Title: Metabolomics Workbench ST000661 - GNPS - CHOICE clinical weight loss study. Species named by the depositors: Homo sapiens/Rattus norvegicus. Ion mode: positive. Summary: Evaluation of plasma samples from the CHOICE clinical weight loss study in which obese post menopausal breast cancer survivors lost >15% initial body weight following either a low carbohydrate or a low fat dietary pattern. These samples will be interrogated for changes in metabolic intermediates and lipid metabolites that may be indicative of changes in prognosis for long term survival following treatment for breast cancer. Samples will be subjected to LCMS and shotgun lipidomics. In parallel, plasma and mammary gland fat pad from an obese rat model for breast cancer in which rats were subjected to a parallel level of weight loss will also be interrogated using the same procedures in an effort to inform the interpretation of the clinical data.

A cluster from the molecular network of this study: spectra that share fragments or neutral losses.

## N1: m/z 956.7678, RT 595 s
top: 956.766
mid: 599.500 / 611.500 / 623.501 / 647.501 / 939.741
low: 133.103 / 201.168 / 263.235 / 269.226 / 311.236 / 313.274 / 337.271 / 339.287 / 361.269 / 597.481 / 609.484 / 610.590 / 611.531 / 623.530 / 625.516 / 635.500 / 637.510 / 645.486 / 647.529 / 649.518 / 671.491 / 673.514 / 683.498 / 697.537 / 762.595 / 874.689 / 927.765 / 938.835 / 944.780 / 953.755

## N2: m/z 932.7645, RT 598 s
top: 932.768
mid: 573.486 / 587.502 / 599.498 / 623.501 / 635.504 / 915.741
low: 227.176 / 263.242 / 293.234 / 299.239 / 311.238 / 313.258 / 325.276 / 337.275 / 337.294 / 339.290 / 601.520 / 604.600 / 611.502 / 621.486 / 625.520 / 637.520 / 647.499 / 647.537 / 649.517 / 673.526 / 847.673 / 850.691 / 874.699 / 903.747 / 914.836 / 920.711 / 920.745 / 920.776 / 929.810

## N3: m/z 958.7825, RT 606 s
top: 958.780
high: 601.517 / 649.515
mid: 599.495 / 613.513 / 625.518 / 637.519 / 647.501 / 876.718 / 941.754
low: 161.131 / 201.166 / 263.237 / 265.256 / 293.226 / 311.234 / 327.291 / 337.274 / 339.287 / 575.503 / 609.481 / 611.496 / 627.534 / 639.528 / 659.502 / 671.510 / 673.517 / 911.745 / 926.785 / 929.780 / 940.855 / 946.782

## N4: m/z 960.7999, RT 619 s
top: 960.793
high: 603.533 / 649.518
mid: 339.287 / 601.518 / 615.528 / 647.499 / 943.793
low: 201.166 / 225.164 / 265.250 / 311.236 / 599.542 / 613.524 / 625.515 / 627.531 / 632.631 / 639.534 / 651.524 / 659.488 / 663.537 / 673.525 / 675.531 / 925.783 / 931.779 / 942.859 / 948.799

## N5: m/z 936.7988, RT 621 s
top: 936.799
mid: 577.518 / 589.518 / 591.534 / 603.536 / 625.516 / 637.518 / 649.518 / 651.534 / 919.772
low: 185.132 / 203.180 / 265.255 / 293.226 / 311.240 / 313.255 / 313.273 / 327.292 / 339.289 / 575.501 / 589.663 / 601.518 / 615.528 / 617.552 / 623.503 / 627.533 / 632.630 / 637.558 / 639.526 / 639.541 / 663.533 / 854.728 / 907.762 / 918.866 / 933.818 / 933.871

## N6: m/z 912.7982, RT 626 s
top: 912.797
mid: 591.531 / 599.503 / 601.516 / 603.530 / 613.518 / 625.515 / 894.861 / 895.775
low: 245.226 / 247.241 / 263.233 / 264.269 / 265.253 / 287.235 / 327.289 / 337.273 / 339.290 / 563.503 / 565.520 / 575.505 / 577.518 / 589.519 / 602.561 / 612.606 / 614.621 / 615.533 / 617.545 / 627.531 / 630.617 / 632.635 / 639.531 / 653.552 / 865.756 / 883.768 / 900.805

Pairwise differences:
N1 vs N2: delta m/z 24.003, +C2
N3 vs N1: delta m/z 2.015, +H2
N5 vs N2: delta m/z 4.034, +H4
N4 vs N3: delta m/z 2.017, +H2
N5 vs N6: delta m/z 24.001, +C2

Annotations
N1: Assigned ions: 939.741 C62H99O6+, 647.501 C43H67O4+, 623.501 C41H67O4+. triacylglycerol; TG 59:11; C62H98O6; [M+NH4]+.
N2: Composition C60H102NO6+; not identified further. Likely class: Glycerolipids.
N3: Lipid: TG 59:10 (C62H100O6, [M+NH4]+).
N5: [M+NH4]+ of TG 57:7, C60H102O6 (rule-based lipid annotation).
N4: Lipid: TG 59:9 (C62H102O6, [M+NH4]+).
N6: [M+NH4]+ of TG 55:5, C58H102O6 (rule-based lipid annotation).
